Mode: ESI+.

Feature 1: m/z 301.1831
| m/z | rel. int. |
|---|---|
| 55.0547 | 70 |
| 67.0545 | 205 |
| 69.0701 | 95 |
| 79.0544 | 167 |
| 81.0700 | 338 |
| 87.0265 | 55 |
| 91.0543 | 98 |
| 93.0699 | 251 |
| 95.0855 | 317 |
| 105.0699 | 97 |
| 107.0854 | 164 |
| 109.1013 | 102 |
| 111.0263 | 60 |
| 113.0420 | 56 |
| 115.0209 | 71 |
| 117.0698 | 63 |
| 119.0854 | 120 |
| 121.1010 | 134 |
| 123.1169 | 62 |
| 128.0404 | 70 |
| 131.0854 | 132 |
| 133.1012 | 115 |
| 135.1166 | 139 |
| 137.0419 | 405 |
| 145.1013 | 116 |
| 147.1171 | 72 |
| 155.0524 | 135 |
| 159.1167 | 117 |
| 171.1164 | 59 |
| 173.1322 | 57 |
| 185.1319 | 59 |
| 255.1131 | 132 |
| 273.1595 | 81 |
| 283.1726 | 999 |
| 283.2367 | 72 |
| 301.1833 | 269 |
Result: Formula only (level 4): ion C16H29O3S+; adduct uncertain. tR 5.0 min.
Peak assignments: 301.1833: C16H29O3S+ (precursor); 283.1726: C16H27O2S+ loss of H2O; 185.1319: C14H17+ loss of C2H12O3S; 173.1322: C13H17+ loss of C3H12O3S; 171.1164: C13H15+ loss of C3H14O3S; 159.1167: C12H15+ loss of C4H14O3S; 155.0524: C8H11OS+ loss of C8H18O2; 145.1013: C11H13+ loss of C5H16O3S; 137.0419: C8H9S+ loss of C8H20O3; 131.0854: C10H11+ loss of C6H18O3S; 123.1169: C9H15+ loss of C7H14O3S; 119.0854: C9H11+ loss of C7H18O3S; 117.0698: C9H9+ loss of C7H20O3S; 115.0209: C5H7OS+ loss of C11H22O2; 113.0420: C6H9S+ loss of C10H20O3; 111.0263: C6H7S+ loss of C10H22O3; 109.1013: C8H13+ loss of C8H16O3S; 107.0854: C8H11+ loss of C8H18O3S; 105.0699: C8H9+ loss of C8H20O3S; 95.0855: C7H11+; 93.0699: C7H9+; 91.0543: C7H7+; 87.0265: C4H7S+; 81.0700: C6H9+; 79.0544: C6H7+; 69.0701: C5H9+; 67.0545: C5H7+; 55.0547: C4H7+

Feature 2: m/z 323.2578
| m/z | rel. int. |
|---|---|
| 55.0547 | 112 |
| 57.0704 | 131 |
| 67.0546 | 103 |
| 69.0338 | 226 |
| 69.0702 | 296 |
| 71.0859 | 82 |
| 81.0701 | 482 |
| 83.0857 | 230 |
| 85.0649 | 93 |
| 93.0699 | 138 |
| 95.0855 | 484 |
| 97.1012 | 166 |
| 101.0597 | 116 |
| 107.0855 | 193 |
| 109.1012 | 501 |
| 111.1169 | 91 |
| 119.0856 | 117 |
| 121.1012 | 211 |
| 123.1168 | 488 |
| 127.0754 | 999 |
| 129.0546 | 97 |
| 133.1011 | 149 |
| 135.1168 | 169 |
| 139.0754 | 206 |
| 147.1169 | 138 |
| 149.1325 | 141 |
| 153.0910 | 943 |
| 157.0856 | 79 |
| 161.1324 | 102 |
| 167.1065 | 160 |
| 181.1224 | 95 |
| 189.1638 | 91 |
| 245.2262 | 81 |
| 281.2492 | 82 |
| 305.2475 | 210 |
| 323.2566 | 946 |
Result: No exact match. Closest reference: FA 18:1;O methyl ester ([M+H-H2O]+ 295.2632), shifted by +27.9949 (+CO). Ion formula C20H35O3+. Treat the relationship as a lead only. tR 5.1 min.
Peak assignments: 323.2566: C20H35O3+ (precursor); 245.2262: C18H29+ loss of C2H6O3; 189.1638: C14H21+ loss of C6H14O3; 181.1224: C11H17O2+ loss of C9H18O; 167.1065: C10H15O2+ loss of C10H20O; 161.1324: C12H17+ loss of C8H18O3; 153.0910: C9H13O2+ loss of C11H22O; 149.1325: C11H17+ loss of C9H18O3; 139.0754: C8H11O2+ loss of C12H24O; 123.1168: C9H15+; 119.0856: C9H11+; 111.1169: C8H15+; 109.1012: C8H13+; 107.0855: C8H11+; 97.1012: C7H13+; 95.0855: C7H11+; 93.0699: C7H9+; 85.0649: C5H9O+; 83.0857: C6H11+; 81.0701: C6H9+; 71.0859: C5H11+; 69.0702: C5H9+; 67.0546: C5H7+; 57.0704: C4H9+; 55.0547: C4H7+

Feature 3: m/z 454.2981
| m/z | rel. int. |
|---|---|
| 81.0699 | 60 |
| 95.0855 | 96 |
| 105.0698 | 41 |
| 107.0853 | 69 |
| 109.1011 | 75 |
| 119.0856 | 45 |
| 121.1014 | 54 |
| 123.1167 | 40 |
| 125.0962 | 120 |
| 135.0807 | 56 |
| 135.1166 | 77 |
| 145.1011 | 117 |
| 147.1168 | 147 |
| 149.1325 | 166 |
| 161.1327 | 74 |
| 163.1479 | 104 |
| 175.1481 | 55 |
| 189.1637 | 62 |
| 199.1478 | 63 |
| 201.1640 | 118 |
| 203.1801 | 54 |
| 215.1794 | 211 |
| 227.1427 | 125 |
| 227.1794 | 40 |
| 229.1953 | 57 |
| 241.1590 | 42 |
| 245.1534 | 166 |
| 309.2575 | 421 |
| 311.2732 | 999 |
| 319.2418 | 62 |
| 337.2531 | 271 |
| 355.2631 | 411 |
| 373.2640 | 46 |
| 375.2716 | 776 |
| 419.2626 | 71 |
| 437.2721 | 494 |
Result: Formula only (level 4): ion C25H44NO4S+; adduct uncertain. tR 5.1 min.
Peak assignments: 437.2721: C25H41O4S+ loss of NH3; 419.2626: C25H39O3S+ loss of H2O + NH3; 375.2716: C24H39OS+ loss of CH5NO3; 355.2631: C24H35O2+ loss of CH9NO2S; 337.2531: C24H33O+ loss of CH11NO3S; 319.2418: C24H31+ loss of CH13NO4S; 311.2732: C23H35+ loss of C2H9NO4S; 309.2575: C23H33+ loss of C2H11NO4S; 245.1534: C16H21O2+; 241.1590: C17H21O+; 229.1953: C17H25+; 227.1427: C16H19O+; 215.1794: C16H23+; 203.1801: C15H23+; 201.1640: C15H21+; 199.1478: C15H19+; 189.1637: C14H21+; 175.1481: C13H19+; 163.1479: C12H19+; 161.1327: C12H17+; 149.1325: C11H17+; 145.1011: C11H13+; 135.0807: C9H11O+; 125.0962: C8H13O+; 123.1167: C9H15+; 119.0856: C9H11+; 109.1011: C8H13+; 107.0853: C8H11+; 105.0698: C8H9+; 95.0855: C7H11+; 81.0699: C6H9+

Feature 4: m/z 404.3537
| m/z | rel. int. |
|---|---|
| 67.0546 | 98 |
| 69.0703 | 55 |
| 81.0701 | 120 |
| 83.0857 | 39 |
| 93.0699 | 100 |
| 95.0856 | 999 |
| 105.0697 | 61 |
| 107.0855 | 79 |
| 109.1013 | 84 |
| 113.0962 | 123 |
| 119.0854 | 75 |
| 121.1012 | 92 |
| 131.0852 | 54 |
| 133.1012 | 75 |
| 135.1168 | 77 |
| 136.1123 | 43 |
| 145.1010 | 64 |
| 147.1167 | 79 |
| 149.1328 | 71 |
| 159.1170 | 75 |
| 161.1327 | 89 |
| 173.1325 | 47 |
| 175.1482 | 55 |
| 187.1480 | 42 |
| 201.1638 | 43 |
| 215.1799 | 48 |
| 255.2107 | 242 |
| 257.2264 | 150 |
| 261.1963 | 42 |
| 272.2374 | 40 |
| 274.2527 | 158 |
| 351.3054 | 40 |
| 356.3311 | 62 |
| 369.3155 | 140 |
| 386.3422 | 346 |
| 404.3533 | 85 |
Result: Ion formula C26H46NO2+; adduct and structure open. Class: Steroids and steroid derivatives. (p = 0.99). tR 5.1 min.
Peak assignments: 404.3533: C26H46NO2+ (precursor); 386.3422: C26H44NO+ loss of H2O; 369.3155: C26H41O+ loss of H2O + NH3; 356.3311: C25H42N+ loss of CH4O2; 274.2527: C19H32N+ loss of C7H14O2; 272.2374: C19H30N+ loss of C7H16O2; 257.2264: C19H29+ loss of C7H17NO2; 215.1799: C16H23+ loss of C10H23NO2; 201.1638: C15H21+; 187.1480: C14H19+; 175.1482: C13H19+; 173.1325: C13H17+; 161.1327: C12H17+; 159.1170: C12H15+; 149.1328: C11H17+; 145.1010: C11H13+; 136.1123: C9H14N+; 131.0852: C10H11+; 119.0854: C9H11+; 113.0962: C7H13O+; 109.1013: C8H13+; 107.0855: C8H11+; 105.0697: C8H9+; 95.0856: C7H11+; 93.0699: C7H9+; 81.0701: C6H9+; 69.0703: C5H9+; 67.0546: C5H7+

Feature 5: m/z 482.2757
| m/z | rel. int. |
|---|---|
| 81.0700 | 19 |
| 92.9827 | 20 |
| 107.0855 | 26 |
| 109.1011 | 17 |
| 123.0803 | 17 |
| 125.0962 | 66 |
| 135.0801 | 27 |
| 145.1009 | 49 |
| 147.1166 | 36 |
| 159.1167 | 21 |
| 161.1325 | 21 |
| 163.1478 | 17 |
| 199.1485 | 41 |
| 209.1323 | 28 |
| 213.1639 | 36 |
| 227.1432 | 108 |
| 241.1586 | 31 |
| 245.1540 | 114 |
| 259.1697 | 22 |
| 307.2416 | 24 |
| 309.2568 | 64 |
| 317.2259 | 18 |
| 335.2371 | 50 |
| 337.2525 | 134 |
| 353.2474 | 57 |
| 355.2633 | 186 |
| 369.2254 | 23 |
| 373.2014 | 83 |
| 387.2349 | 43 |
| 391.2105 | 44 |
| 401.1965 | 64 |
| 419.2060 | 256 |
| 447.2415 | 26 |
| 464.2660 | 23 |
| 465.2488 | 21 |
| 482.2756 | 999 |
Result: Precursor ion composition C25H40NO8+; no structure assigned. tR 5.1 min.
Peak assignments: 482.2756: C25H40NO8+ (precursor); 465.2488: C25H37O8+ loss of NH3; 464.2660: C25H38NO7+ loss of H2O; 419.2060: C23H31O7+ loss of C2H9NO; 401.1965: C23H29O6+ loss of C2H11NO2; 391.2105: C22H31O6+ loss of C3H9NO2; 373.2014: C22H29O5+ loss of C3H11NO3; 355.2633: C24H35O2+ loss of CH5NO6; 353.2474: C24H33O2+ loss of CH7NO6; 337.2525: C24H33O+ loss of CH7NO7; 335.2371: C24H31O+ loss of CH9NO7; 317.2259: C24H29+ loss of CH11NO8; 309.2568: C23H33+ loss of C2H7NO8; 307.2416: C23H31+ loss of C2H9NO8; 259.1697: C17H23O2+; 245.1540: C16H21O2+; 241.1586: C17H21O+; 227.1432: C16H19O+; 213.1639: C16H21+; 209.1323: C16H17+; 199.1485: C15H19+; 163.1478: C12H19+; 161.1325: C12H17+; 159.1167: C12H15+; 145.1009: C11H13+; 135.0801: C9H11O+; 125.0962: C8H13O+; 123.0803: C8H11O+; 109.1011: C8H13+; 107.0855: C8H11+; 92.9827: CHO5+; 81.0700: C6H9+

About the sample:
Source given for the study: environmental samples
Instrument: Q Exactive
Study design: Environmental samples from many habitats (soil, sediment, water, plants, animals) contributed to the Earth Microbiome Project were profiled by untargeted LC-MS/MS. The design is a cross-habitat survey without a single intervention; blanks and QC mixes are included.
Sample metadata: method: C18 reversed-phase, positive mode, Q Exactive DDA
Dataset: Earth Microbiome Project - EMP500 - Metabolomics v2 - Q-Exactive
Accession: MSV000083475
